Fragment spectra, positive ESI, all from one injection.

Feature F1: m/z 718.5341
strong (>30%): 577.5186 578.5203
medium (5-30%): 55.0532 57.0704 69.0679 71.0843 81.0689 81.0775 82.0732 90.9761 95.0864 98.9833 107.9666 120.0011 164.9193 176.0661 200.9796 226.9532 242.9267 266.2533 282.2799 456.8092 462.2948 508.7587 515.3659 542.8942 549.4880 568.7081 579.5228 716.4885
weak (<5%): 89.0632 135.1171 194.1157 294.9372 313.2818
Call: Lipid: PE 34:1 (C39H76NO8P, [M+H]+). RT = 18.9 min.
Peaks:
  577.5186 C37H69O4+ (loss of C2H8NO4P)
  549.4880 C35H65O4+ (loss of C4H12NO4P)
  282.2799 C18H36NO+
  200.9796 C3H6O8P+
  135.1171 C10H15+
  95.0864 C7H11+
  57.0704 C4H9+

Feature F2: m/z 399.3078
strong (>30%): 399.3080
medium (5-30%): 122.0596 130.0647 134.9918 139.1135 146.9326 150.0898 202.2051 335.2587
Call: Not annotated. RT = 18.9 min

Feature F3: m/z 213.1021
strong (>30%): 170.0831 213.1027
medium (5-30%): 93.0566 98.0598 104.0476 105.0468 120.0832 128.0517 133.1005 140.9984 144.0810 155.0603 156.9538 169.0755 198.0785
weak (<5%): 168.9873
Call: C13H13N2O+; most likely C13H12N2O as [M+H]+. No structure assigned. (p = 0.96). RT = 19.0 min.
Possible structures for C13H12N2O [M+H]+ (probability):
  6-Methoxyharman, COc1ccc2[nH]c3c(C)nccc3c2c1, p=0.30
  Harmine, COc1ccc2c(c1)[nH]c1c(C)nccc12, p=0.30
  not listed, p=0.40
Peaks:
  213.1027 precursor
  198.0785 C12H10N2O+•
  170.0831 C11H10N2+•
  169.0755 C11H9N2+ (loss of C2H4O)
  155.0603 C10H7N2+ (loss of C3H6O)
  144.0810 C10H10N+ (loss of C3H3NO)
  98.0598 C5H8NO+ (loss of C8H5N)
  93.0566 C6H7N+•

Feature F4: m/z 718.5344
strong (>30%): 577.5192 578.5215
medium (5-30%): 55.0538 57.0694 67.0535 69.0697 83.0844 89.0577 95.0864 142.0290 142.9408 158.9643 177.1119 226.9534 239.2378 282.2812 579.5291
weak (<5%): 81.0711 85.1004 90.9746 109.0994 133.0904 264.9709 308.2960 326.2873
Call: Fragments are those of a phosphatidylethanolamine. Mass fits PE 34:1, C39H76NO8P, as [M+H]+. RT = 19.1 min.
Peaks:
  577.5192 C37H69O4+ (loss of C2H8NO4P)
  308.2960 C20H38NO+
  239.2378 C16H31O+
  95.0864 C7H11+
  85.1004 C6H13+
  69.0697 C5H9+
  67.0535 C5H7+
  57.0694 C4H9+
  55.0538 C4H7+

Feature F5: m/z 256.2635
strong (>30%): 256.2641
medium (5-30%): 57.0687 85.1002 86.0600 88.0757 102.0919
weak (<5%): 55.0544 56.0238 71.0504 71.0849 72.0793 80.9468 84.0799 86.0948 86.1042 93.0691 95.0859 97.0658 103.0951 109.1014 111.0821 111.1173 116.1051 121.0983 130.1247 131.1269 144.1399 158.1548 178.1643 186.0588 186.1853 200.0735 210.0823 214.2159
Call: C16H34NO+; most likely C16H33NO as [M+H]+. No structure assigned. (p = 0.93). RT = 19.1 min.
Possible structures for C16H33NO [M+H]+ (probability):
  Palmitamide, CCCCCCCCCCCCCCCC(N)=O, p=0.07
  amylamine-C11:0, CCCCCCCCCCC(=O)NCCCCC, p=0.05
  not listed, p=0.88
Peaks:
  256.2641 precursor
  214.2159 C13H28NO+ (loss of C3H6)
  186.1853 C11H24NO+ (loss of C5H10)
  158.1548 C9H20NO+ (loss of C7H14)
  111.1173 C8H15+ (loss of C8H19NO)
  109.1014 C8H13+ (loss of C8H21NO)
  102.0919 C5H12NO+ (loss of C11H22)
  97.0658 C6H9O+ (loss of C10H25N)
  95.0859 C7H11+ (loss of C9H23NO)
  93.0691 C7H9+ (loss of C9H25NO)
  88.0757 C4H10NO+ (loss of C12H24)
  86.0600 C4H8NO+ (loss of C12H26)
  84.0799 C5H10N+ (loss of C11H24O)
  71.0849 C5H11+ (loss of C11H23NO)
  55.0544 C4H7+

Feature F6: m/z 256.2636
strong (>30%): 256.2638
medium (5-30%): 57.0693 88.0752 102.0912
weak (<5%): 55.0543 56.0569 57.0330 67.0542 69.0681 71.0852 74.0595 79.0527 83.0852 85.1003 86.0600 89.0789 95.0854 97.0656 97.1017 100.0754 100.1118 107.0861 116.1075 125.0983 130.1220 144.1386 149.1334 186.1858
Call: C16H33NO, seen as [M+H]+. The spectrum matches Palmitamide, C(CCCCCC)CCCCCCCCC(N)=O (MSI level 2). Lipid shorthand: FA 16:0 amide. Chain isomers are possible. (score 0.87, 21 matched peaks). RT = 19.2 min.
Peaks:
  256.2638 precursor
  144.1386 C8H18NO+ (loss of C8H16)
  130.1220 C7H16NO+ (loss of C9H18)
  116.1075 C6H14NO+ (loss of C10H20)
  102.0912 C5H12NO+ (loss of C11H22)
  100.0754 C5H10NO+ (loss of C11H24)
  97.1017 C7H13+ (loss of C9H21NO)
  95.0854 C7H11+ (loss of C9H23NO)
  88.0752 C4H10NO+ (loss of C12H24)
  86.0600 C4H8NO+ (loss of C12H26)
  85.1003 C6H13+ (loss of C10H21NO)
  83.0852 C6H11+ (loss of C10H23NO)
  74.0595 C3H8NO+ (loss of C13H26)
  71.0852 C5H11+ (loss of C11H23NO)
  57.0693 C4H9+ (loss of C12H25NO)
  55.0543 C4H7+

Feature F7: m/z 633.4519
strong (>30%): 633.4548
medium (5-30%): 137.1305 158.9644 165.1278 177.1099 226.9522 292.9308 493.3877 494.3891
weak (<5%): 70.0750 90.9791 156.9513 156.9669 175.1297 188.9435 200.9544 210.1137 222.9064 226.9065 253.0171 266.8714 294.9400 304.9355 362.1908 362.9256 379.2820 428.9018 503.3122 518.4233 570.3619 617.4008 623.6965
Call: Unknown. RT = 19.2 min

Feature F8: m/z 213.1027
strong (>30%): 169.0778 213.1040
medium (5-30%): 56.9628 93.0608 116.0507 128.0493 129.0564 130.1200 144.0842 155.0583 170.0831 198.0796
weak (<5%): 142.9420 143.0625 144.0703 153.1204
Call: No annotation. RT = 19.2 min

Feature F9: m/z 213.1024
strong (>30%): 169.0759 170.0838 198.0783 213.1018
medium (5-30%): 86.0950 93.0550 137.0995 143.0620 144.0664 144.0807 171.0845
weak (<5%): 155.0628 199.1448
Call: [M+H]+ of Harmine (C13H12N2O); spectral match. COc1ccc2c(c1)[nH]c1c(C)nccc12. Class: Harmala alkaloids. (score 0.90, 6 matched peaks). RT = 19.2 min.
Peaks:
  213.1018 precursor
  198.0783 C12H10N2O+•
  170.0838 C11H10N2+•
  169.0759 C11H9N2+ (loss of C2H4O)
  144.0807 C10H10N+ (loss of C3H3NO)

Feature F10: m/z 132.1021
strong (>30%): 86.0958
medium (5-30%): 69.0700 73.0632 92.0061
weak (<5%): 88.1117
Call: C6H14NO2+; most likely C6H13NO2 as [M+H]+. No structure assigned. Class: Carboxylic acids and derivatives. (p = 0.98). RT = 19.3 min.
Possible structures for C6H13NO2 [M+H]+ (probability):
  Leucine, CC(C)CC(N)C(=O)O, p=0.26
  Isoleucine, CCC(C)C(N)C(=O)O, p=0.08
  not listed, p=0.66
Peaks:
  88.1117 C5H14N+ (loss of CO2)
  86.0958 C5H12N+ (loss of CH2O2)
  69.0700 C5H9+ (loss of CH5NO2)

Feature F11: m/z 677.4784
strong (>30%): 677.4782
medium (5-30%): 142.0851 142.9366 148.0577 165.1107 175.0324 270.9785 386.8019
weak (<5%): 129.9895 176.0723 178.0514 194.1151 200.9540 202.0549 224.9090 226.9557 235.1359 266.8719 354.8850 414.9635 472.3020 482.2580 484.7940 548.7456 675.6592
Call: No annotation. RT = 19.3 min

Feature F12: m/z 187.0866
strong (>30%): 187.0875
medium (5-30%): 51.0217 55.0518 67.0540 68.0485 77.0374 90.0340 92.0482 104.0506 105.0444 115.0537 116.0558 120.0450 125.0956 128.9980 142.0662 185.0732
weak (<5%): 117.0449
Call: C11H11N2O+; most likely C11H10N2O as [M+H]+. No structure assigned. (p = 0.95). RT = 19.4 min.
Possible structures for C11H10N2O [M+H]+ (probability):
  Deoxyvasicinone, O=c1c2ccccc2nc2n1CCC2, p=0.24
  2-(3-phenyl-4,5-dihydro-1,2-oxazol-5-yl)acetonitrile, N#CCC1CC(c2ccccc2)=NO1, p=0.03
  naphthalen-1-ylurea, NC(=O)Nc1cccc2ccccc12, p=0.03
  not listed, p=0.70
Peaks:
  187.0875 precursor
  142.0662 C10H8N+ (loss of CH3NO)
  120.0450 C7H6NO+ (loss of C4H5N)
  117.0449 C7H5N2+ (loss of C4H6O)
  115.0537 C9H7+ (loss of C2H4N2O)
  105.0444 C6H5N2+ (loss of C5H6O)
  104.0506 C7H6N+ (loss of C4H5NO)
  90.0340 C6H4N+ (loss of C5H7NO)
  67.0540 C5H7+ (loss of C6H4N2O)

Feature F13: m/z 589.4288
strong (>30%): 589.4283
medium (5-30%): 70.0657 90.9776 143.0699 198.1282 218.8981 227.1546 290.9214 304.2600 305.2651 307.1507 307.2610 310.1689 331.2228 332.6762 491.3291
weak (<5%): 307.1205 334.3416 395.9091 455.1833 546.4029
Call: Unassigned. RT = 19.4 min

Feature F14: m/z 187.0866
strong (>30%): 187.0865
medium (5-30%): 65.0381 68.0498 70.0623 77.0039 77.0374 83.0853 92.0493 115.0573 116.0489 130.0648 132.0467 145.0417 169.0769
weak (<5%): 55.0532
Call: C11H11N2O+; most likely C11H10N2O as [M+H]+. No structure assigned. (p = 0.93). RT = 19.4 min.
Possible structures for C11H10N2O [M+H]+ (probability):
  Deoxyvasicinone, O=c1c2ccccc2nc2n1CCC2, p=0.43
  1,3-dihydro-[1,4]oxazepino[4,3-a]benzimidazole, C1=Cn2c(nc3ccccc32)COC1, p=0.04
  OC1c2ccccc2N=C2CC=CN21 (in silico), p=0.03
  not listed, p=0.50
Peaks:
  187.0865 precursor
  169.0769 C11H9N2+ (loss of H2O)
  130.0648 C9H8N+ (loss of C2H3NO)
  116.0489 C8H6N+ (loss of C3H5NO)
  92.0493 C6H6N+ (loss of C5H5NO)
  68.0498 C4H6N+ (loss of C7H5NO)
  65.0381 C5H5+ (loss of C6H6N2O)

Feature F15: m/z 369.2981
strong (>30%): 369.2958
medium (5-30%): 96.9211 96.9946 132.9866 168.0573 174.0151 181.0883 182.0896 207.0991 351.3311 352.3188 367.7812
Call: Unassigned. RT = 19.4 min

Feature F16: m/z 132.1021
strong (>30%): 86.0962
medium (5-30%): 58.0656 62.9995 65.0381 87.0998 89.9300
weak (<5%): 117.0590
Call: C6H14NO2+; most likely C6H13NO2 as [M+H]+. No structure assigned. (p = 0.96). RT = 19.4 min.
Possible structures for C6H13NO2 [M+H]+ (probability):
  Leucine, CC(C)CC(N)C(=O)O, p=0.24
  Isoleucine, CCC(C)C(N)C(=O)O, p=0.06
  not listed, p=0.70
Peaks:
  86.0962 C5H12N+ (loss of CH2O2)
  65.0381 C5H5+ (loss of CH9NO2)
  58.0656 C3H8N+ (loss of C3H6O2)

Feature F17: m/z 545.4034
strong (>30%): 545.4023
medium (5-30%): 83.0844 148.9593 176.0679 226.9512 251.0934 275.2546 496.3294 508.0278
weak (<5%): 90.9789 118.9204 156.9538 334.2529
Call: Unassigned. RT = 19.4 min

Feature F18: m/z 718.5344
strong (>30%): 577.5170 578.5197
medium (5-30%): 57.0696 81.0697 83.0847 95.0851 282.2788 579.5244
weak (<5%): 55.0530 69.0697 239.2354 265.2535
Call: Lipid: PE 34:1 (C39H76NO8P, [M+H]+). RT = 19.5 min.
Peaks:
  577.5170 C37H69O4+ (loss of C2H8NO4P)
  282.2788 C18H36NO+
  265.2535 C18H33O+
  95.0851 C7H11+
  83.0847 C6H11+
  81.0697 C6H9+
  69.0697 C5H9+
  57.0696 C4H9+

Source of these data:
Species: Pseudomonas aeruginosa
Instrument: timsTOF Pro
Preparation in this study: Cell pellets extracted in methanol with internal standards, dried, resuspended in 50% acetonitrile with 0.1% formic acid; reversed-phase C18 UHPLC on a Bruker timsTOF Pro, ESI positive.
Sample metadata: method: reversed-phase C18 LC-MS, ESI positive, timsTOF Pro; medium: LB medium; extract: methanol; strain: isolate ESP058; material: bacterial cell pellet; time: grown to OD600 about 2
Project: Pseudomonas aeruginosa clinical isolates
